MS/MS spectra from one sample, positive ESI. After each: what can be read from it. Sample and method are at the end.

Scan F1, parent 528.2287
84.0823 26
85.0284 37
86.0969 85 C5H12N+
97.0291 161 C5H5O2+
98.0980 22
113.0477 25
115.0396 103 C5H7O3+
127.0850 23
131.0585 26
132.1037 32
133.0515 39
144.1013 31
157.0521 28
157.0950 27
182.1184 71 C10H16NO2+
190.0730 23
200.1280 360 C10H18NO3+
201.1314 51
210.1102 66
211.0632 24
211.1169 21
218.1394 156 C10H20NO4+
228.1266 194
244.1294 22
244.1604 28
246.1353 999 C11H20NO5+
247.1366 124
264.1448 53 C11H22NO6+
332.1689 24
378.1750 23
379.1801 28
464.1642 26
464.2121 23
465.2083 21
482.2260 36
510.2176 68 C21H36NO13+ loss of H2O
ID: The ion is C21H38NO14+. Confidence 0.97. RT 56 s.

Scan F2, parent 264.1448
84.0808 53 C5H10N+ loss of C6H12O6
85.0282 45 C4H5O2+ loss of C7H17NO4
86.0967 227 C5H12N+ loss of C6H10O6
87.0310 212
88.0382 53
97.0282 48 C5H5O2+ loss of C6H17NO4
98.0963 72 C6H12N+ loss of C5H10O6
100.0755 44 C5H10NO+ loss of C6H12O5
110.0650 34
114.0534 49
124.0355 37
126.0571 58
128.1079 134 C7H14NO+ loss of C4H8O5
129.1017 125
131.0574 345
142.0490 60 C6H8NO3+ loss of C5H14O3
142.1257 72
144.0658 77 C6H10NO3+ loss of C5H12O3
149.0712 35
152.1067 43 C9H14NO+ loss of C2H8O5
170.1213 98
180.1012 45 C10H14NO2+ loss of CH8O4
182.1182 161 C10H16NO2+ loss of CH6O4
183.1248 51
190.0733 76
198.1138 142 C10H16NO3+ loss of CH6O3
200.1284 999 C10H18NO3+ loss of CH2O2 + H2O
201.1326 161
202.1306 42
210.1148 33
216.1234 169 C10H18NO4+ loss of CH4O2
218.1363 85
228.1237 185 C11H18NO4+ loss of 2 H2O
229.1340 47
246.1345 130 C11H20NO5+ loss of H2O
247.1373 35
ID: Ion C11H22NO6+, likely [M+H]+ of C11H21NO6; structure open. Confidence 0.94. RT 57 s.
Chance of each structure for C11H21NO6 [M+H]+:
0.19 CC(C)CC(NCC(=O)C(O)C(O)CO)C(=O)O
0.16 CC(C)CC(NCC1(O)OCC(O)C1O)C(=O)O (in silico)
0.65 none of these

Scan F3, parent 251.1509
81.0459 25
82.0532 72
83.0605 50 C4H7N2+ loss of C8H12N2O2
86.0962 39
88.0393 17
93.0457 28
95.0611 29
98.0613 56
110.0716 902 C5H8N3+ loss of C7H11NO2
111.0741 44
119.0508 16
120.0802 37
121.0427 21
123.0424 25
125.0715 173 C6H9N2O+ loss of C6H10N2O
135.0735 17
136.0756 51 C8H10NO+ loss of C4H9N3O
147.0791 18
155.0838 67
157.1106 20
165.0565 18
166.0596 55
167.1189 244 C9H15N2O+ loss of C3H4N2O
178.1344 245 C10H16N3+ loss of C2H3NO2
179.1384 18
190.1354 38
193.0970 22
194.1265 38
195.1140 999 C10H15N2O2+ loss of C2H4N2
205.1431 18
208.0994 18
223.1551 98 C11H19N4O+ loss of CO
224.1589 37
234.1212 21
235.1270 14
251.1503 183 C12H19N4O2+ (precursor)
ID: Ion C12H19N4O2+, likely [M+H]+ of C12H18N4O2; structure open. Likely class: Carboxylic acids and derivatives. Confidence 0.84. RT 57 s.
Chance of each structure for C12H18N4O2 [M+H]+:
0.37 Cyclo(histidyl-leucyl), CC(C)CC1NC(=O)C(Cc2cnc[nH]2)NC1=O
0.63 none of these

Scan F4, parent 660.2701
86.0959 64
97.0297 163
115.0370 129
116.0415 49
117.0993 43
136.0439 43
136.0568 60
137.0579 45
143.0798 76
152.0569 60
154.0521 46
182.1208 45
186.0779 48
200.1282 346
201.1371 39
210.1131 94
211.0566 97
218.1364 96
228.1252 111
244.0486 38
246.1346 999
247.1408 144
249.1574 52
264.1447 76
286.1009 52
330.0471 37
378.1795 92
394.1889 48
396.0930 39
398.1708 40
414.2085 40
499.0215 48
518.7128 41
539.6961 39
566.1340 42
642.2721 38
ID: Unassigned. RT 59 s.

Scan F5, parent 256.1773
82.0648 22
84.0826 30
85.0402 12
98.0598 364 C5H8NO+ loss of C6H14N4O
99.0665 18
99.0907 39
110.0666 20
112.0878 32
113.0360 19
115.0890 16
122.0977 29
124.1124 82 C8H14N+ loss of C3H8N4O2
125.0703 171 C6H9N2O+ loss of C5H13N3O
127.0870 83 C6H11N2O+ loss of C5H11N3O
129.1062 15
151.1254 12
152.1075 114 C9H14NO+ loss of C2H8N4O
153.1135 29
166.1072 16
166.1319 15
167.1185 255 C9H15N2O+ loss of C2H7N3O
168.1203 19
168.1490 29
169.1342 373 C9H17N2O+ loss of C2H5N3O
170.1386 40
193.1009 12
194.1308 41
195.1134 999 C10H15N2O2+ loss of CH7N3
196.1156 158
197.1295 588 C10H17N2O2+ loss of CH5N3
198.1319 88
211.1550 12
237.1317 14
239.1516 31
254.1613 103
256.1766 118 C11H22N5O2+ (precursor)
ID: Tentative composition C11H22N5O2+. Confidence 0.67. RT 63 s.
Chance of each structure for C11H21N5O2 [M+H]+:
0.16 CC(C)C1NC(=O)C(CCCNC(=N)N)NC1=O (in silico)
0.84 none of these

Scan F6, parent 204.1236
84.0816 185 C5H10N+ loss of C4H8O4
85.9330 105
86.0099 118
90.0560 179 C3H8NO2+ loss of C6H10O2
91.0518 74
98.0960 892 C6H12N+ loss of C3H6O4
98.9778 107
101.9364 111
102.0530 81
103.0392 194 C4H7O3+ loss of C5H11NO
110.0667 72
118.9442 111
120.0848 155
121.0644 83 C8H9O+ loss of CH9NO3
122.0704 63
130.0874 185 C6H12NO2+ loss of C3H6O2
138.0544 92 C7H8NO2+ loss of C2H10O2
145.0278 118
146.0696 83
146.0979 92
158.1187 999 C8H16NO2+ loss of CH2O2
159.1201 122
163.9408 107
177.1004 83
180.9086 92
182.0586 68
193.0557 94
202.0825 83
202.1741 76
ID: The ion is C9H18NO4+. Confidence 1.00. RT 65 s.

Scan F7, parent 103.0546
75.0221 27
76.0321 24
77.0391 999 C6H5+ loss of C2H2
78.0438 51
81.0350 21
91.0163 14
95.0024 18
95.0494 178
96.0536 10
103.0544 184 C8H7+ (precursor)
ID: The ion is C8H7+. Confidence 0.99. RT 67 s.

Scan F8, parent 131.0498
77.0388 319 C6H5+ loss of C3H2O
78.0426 74
78.9972 39
88.9300 28
94.0646 35
95.0497 142
102.0462 97
103.0544 999 C8H7+ loss of CO
104.0569 103
104.9228 22
105.0445 155
106.0491 69
118.9202 23
118.9669 21
ID: The ion is C9H7O+. Confidence 1.00. RT 67 s.

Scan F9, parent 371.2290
82.0648 121 C5H8N+
84.0452 300 C4H6NO+
84.0812 830 C5H10N+
86.0964 999 C5H12N+
108.0446 155 C6H6NO+
110.0754 128
111.0916 140 C6H11N2+
115.9628 116
129.0685 174
129.1031 443 C6H13N2O+
130.0897 721
133.0143 157
138.9907 152
141.0645 167
147.1115 496
157.0986 133
171.0999 126
175.1186 121 C6H15N4O2+ loss of C11H16O3
177.0860 116 C6H13N2O4+ loss of C11H18N2O
197.1287 752 C10H17N2O2+ loss of C7H14N2O3
198.1321 135
209.0837 111 C14H11NO+•
212.0586 114
213.0037 174
215.1387 203 C10H19N2O3+ loss of C7H12N2O2
221.1054 227 C12H15NO3+•
224.1767 133 C12H22N3O+ loss of C5H9NO4
243.0034 116
262.1430 116 C15H20NO3+ loss of C2H11N3O2
275.0929 167
292.1998 111
296.9537 121
308.2015 160
317.1740 138 C17H23N3O3+•
344.8871 157
371.2300 578 C17H31N4O5+ (precursor)
ID: The ion is C17H31N4O5+. Confidence 0.97. RT 97 s.

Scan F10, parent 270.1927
84.0822 49
85.0376 40
86.0962 152 C5H12N+ loss of C7H12N4O2
94.0644 37
98.0601 437 C5H8NO+ loss of C7H16N4O
110.0686 92
112.0918 46
116.0684 157
129.0167 50
132.0089 42
138.1277 166 C9H16N+ loss of C3H8N4O2
139.0904 44
140.0802 61
141.1037 152
142.1048 78
144.0835 38
150.0965 48
155.0766 36
166.1232 191 C10H16NO+ loss of C2H8N4O
171.0033 43
174.8793 41
181.0260 36
182.1697 76
183.1490 611 C10H19N2O+ loss of C2H5N3O
184.1470 48
186.2280 42
190.9592 41
210.1618 61
211.1069 57
211.1437 999 C11H19N2O2+ loss of CH5N3
212.1469 120
233.1349 41
243.0479 50
253.1629 58
259.0057 36
270.1920 289 C12H24N5O2+ (precursor)
ID: Ion C12H24N5O2+, likely [M+H]+ of C12H23N5O2; structure open. Likely class: Carboxylic acids and derivatives. Confidence 0.94. RT 106 s.
Chance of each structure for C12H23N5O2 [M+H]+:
0.49 cyclo(L-Leu-Arg), CC(C)CC1NC(=O)C(CCCNC(=N)N)NC1=O
0.08 CCC(C)C1NC(=O)C(CCCNC(=N)N)NC1=O (in silico)
0.43 none of these

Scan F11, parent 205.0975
89.0384 18
91.0549 71 C7H7+ loss of C4H6N2O2
96.9646 12
103.0535 36
104.9571 13
110.0732 12
115.0547 137 C9H7+ loss of C2H6N2O2
116.0606 20
117.0618 66
118.0654 999 C8H8N+ loss of C3H5NO2
118.9228 12
119.0681 97
121.9929 12
122.9143 15
130.0663 121 C9H8N+ indolylmethyl (quinolinium)
131.0651 16
132.0812 250 C9H10N+ loss of C2H3NO2
133.0849 22
142.0667 142
143.0733 191 C10H9N+•
144.0453 45
144.0802 450 C10H10N+ loss of CH3NO2
145.0643 18
145.0896 24
146.0601 812 C9H8NO+ loss of C2H5NO
147.0634 78
148.0658 22
152.0574 12
154.0209 13
159.0908 104 C10H11N2+ tryptophan immonium
160.0774 54
161.0876 13
170.0611 134 C11H8NO+ loss of H2O + NH3
171.0634 25
188.0703 187 C11H10NO2+ loss of NH3
189.0741 38
ID: [M+H]+, C11H12N2O2, c12ccccc1c(CC(N)C(=O)O)c[nH]2, Tryptophan [level 2]. (Indoles and derivatives). RT 122 s.

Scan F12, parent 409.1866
88.0420 26
118.0664 40
120.0799 28
127.0868 29
136.0771 25
139.0552 33
144.0838 26
146.0598 182 C9H8NO+
159.0928 130 C10H11N2+
168.1024 38
186.0458 24
188.0713 999 C11H10NO2+
189.0760 73
194.0821 26
196.0751 26
197.8888 24
198.0791 39
199.9912 26
205.0744 48
205.0982 31
207.1114 24
216.0974 25
245.1163 24
259.1894 25
270.1135 29
270.8857 28
270.9795 24
273.0780 29
273.1335 23
301.0434 31
332.0360 31
338.6610 24
346.9128 26
366.1554 24
371.9131 26
400.1588 30
ID: Ion C22H25N4O4+, likely [M+H]+ of C22H24N4O4; structure open. Confidence 0.91. RT 126 s.
Chance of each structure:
0.06 CC(=O)NC(=Cc1ccccc1)C(=O)NC(Cc1c[nH]c2ccccc12)C(=O)O as [M+NH4]+
0.05 NC(Cc1ccccc1)C(=O)NCC(=O)NC(Cc1c[nH]c2ccccc12)C(=O)O as [M+H]+
0.04 NCC(=O)NC(Cc1ccccc1)C(=O)NC(Cc1c[nH]c2ccccc12)C(=O)O as [M+H]+
0.85 none of these

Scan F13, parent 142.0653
83.9426 75
91.0531 113
92.0629 59
97.0021 93
98.9542 97
103.0556 96
104.0488 36
113.9662 50
114.9643 72
115.0543 999 C9H7+ loss of HCN
116.0615 90
117.0557 163
117.0728 53
128.0484 36
128.9397 32
132.9603 36
140.0504 47
142.0680 303
ID: The ion is C10H8N+. Confidence 0.98. RT 128 s.

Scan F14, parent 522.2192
84.0458 49
84.0807 39
86.0604 589 C4H8NO+
86.0971 142 C5H12N+
87.0613 43
101.0714 29
110.0710 55 C5H8N3+
113.0706 28
116.0689 30
120.0817 224 C8H10N+
121.0837 36
127.0878 67 C6H11N2O+
129.1026 160 C6H13N2O+
130.0496 51 C5H8NO3+
133.0620 29
143.0828 360
143.1187 31
148.0613 104
155.0818 68 C7H11N2O2+
156.0769 43 C6H10N3O2+
159.0794 46
171.0767 493 C7H11N2O3+
172.0832 42 C5H10N5O2+
177.1028 237 C10H13N2O+
178.1064 37
183.1464 33
185.1276 39
187.0718 45 C7H11N2O4+
187.1079 40 C8H15N2O3+
189.0871 47 C7H13N2O4+
205.0844 195 C10H11N3O2+•
245.1133 121 C10H17N2O5+
300.1219 34
318.1298 999 C12H20N3O7+
319.1368 99
342.1664 124 C15H24N3O6+ loss of C8H8N2O3
ID: Ion C23H32N5O9+, likely [M+H]+ of C23H31N5O9; structure open. Likely class: Carboxylic acids and derivatives. Confidence 0.98. RT 140 s.
Chance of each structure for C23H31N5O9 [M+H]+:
0.15 NCC(=O)NC(Cc1ccccc1)C(=O)N1CC(O)CC1C(=O)NCC(=O)NC(CCC(=O)O)C(=O)O (in silico)
0.85 none of these

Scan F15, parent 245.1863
83.0644 41
84.0790 123
86.0964 999 C5H12N+ loss of C7H13NO3
87.1001 30
95.0622 40
98.0947 39
100.0554 30
113.9639 36
115.0060 31
120.0815 132 C8H10N+ loss of C4H15NO3
128.1026 39
129.1052 31
130.0667 31
130.0881 42
132.1006 60
140.9693 36
141.0623 30
142.0867 30
144.1034 129
145.1102 33
148.1172 38
154.0241 37
156.0794 31
159.0954 39
161.0959 35
163.1244 31
169.0583 30
176.0959 38
180.0681 37
188.0740 31
189.1407 32
197.0986 51
197.1691 45
204.1011 34
221.1217 36
222.1756 31
ID: Ion C12H25N2O3+, likely [M+H]+ of C12H24N2O3; structure open. Likely class: Carboxylic acids and derivatives. Confidence 0.91. RT 144 s.
Chance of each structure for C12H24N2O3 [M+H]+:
0.07 Leucylleucine, CC(C)CC(N)C(=O)NC(CC(C)C)C(=O)O
0.06 H-Leu-Ile-OH, CCC(C)C(NC(=O)C(N)CC(C)C)C(=O)O
0.87 none of these

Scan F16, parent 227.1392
80.0508 57
84.0442 102
86.0604 898 C4H8NO+ loss of C7H11NO2
86.0969 925 C5H12N+ loss of C6H7NO3
92.0570 39
96.0447 106
108.0458 62
111.0916 31
114.0558 396 C5H8NO2+ loss of C6H11NO
114.0920 358 C6H12NO+ loss of C5H7NO2
115.0590 31
120.0551 65
124.1130 192 C8H14N+ loss of C3H5NO3
125.0722 170
126.1293 134
128.1004 33
131.0191 30
136.0714 51
136.1130 214 C9H14N+ loss of C2H5NO3
137.0796 32
143.0787 43
153.1387 486 C9H17N2+ loss of C2H2O3
158.0251 31
170.0694 158 C7H10N2O3+•
171.1492 29 C9H19N2O+ loss of C2O2
181.0987 106
181.1337 335 C10H17N2O+ loss of CH2O2
182.1192 39
182.1332 32
183.1489 48 C10H19N2O+ loss of CO2
199.1447 156 C10H19N2O2+ loss of CO
200.1437 39
209.1281 44
210.1155 30
212.0384 128
227.1395 999 C11H19N2O3+ (precursor)
ID: Formula C11H18N2O3, ion [M+H]+. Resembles cyclo(L-Leu-L-4-Hyp) (CC(C)CC1NC(=O)C2CC(O)CN2C1=O) but not peak for peak; possibly an isomer. Belongs to Organic acids and derivatives > Carboxylic acids and derivatives. RT 147 s.

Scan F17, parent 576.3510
86.0610 136 C4H8NO+
86.0975 189 C5H12N+
110.0718 379 C5H8N3+
116.0712 335 C5H10NO2+
120.0817 83 C8H10N+
132.0798 86 C9H10N+
136.0728 113
138.0648 159
140.0824 69 C6H10N3O+
143.1185 90 C7H15N2O+
155.0802 126 C5H9N5O+•
171.0744 190 C5H9N5O2+•
173.0924 124 C7H13N2O3+
178.1343 237 C10H16N3+
183.1495 799 C10H19N2O+
185.0928 83 C8H13N2O3+
189.0891 123 C8H9N6+
197.1257 74 C5H17N4O4+
211.1443 761 C11H19N2O2+
212.1539 67
215.1008 73
223.1548 999
224.1602 137
229.1524 83
242.1172 110 C15H16NO2+
251.1526 965 C14H21NO3+•
252.1546 91
263.1358 163 C9H19N4O5+
272.1649 98 C17H22NO2+
295.1326 69 C19H19O3+
326.2070 382
327.2106 86
346.1491 87
439.3002 70 C21H39N6O4+ loss of C7H7NO2
461.2875 162
576.3466 203 C28H46N7O6+ (precursor)
ID: Ion C28H46N7O6+, likely [M+H]+ of C28H45N7O6; structure open. Likely class: Polypeptides. Confidence 0.96. RT 151 s.
Chance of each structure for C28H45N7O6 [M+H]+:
0.05 CC(C)CC(NC(=O)C1CCCN1C(=O)C(CC(C)C)NC(=O)C(N)Cc1cnc[nH]1)C(=O)N1CCCC1C(=O)O
0.04 CCC(C)C(NC(=O)C1CCCN1C(=O)C(NC(=O)C(N)Cc1cnc[nH]1)C(C)CC)C(=O)N1CCCC1C(=O)O (in silico)
0.03 CC(C)CC(N)C(=O)NC(Cc1cnc[nH]1)C(=O)N1CCCC1C(=O)NC(CC(C)C)C(=O)N1CCCC1C(=O)O (in silico)
0.88 none of these

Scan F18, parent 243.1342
84.0445 999 C4H6NO+ loss of C7H13NO3
85.0473 53
86.0968 831 C5H12N+ loss of C6H7NO4
87.1002 15
96.0443 17
113.0697 23
116.0700 20
120.0833 26
129.0672 18
132.1016 152 C6H14NO2+ loss of C5H5NO2
143.0814 20
146.0602 19
152.1085 32
153.1100 12
157.0893 17
158.0958 14
167.0785 34
169.0852 15
171.1023 22
172.1134 58
182.0963 32
184.1160 14
196.0815 17
197.1277 36
198.1286 15
199.0892 16
228.1019 12
ID: The ion is C11H19N2O4+. Likely class: Carboxylic acids and derivatives. Confidence 1.00. RT 152 s.

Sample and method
Organism: Gardnerella vaginalis
Instrument: maXis
Run details: material: bacterial culture; method: polar C18 reverse phase, positive ESI, maXis Q-ToF; medium: fecal culture medium with bile salts; time: 72 h anaerobic incubation; strain: Gardnerella vaginalis JCP7275; extract: methanol
Project: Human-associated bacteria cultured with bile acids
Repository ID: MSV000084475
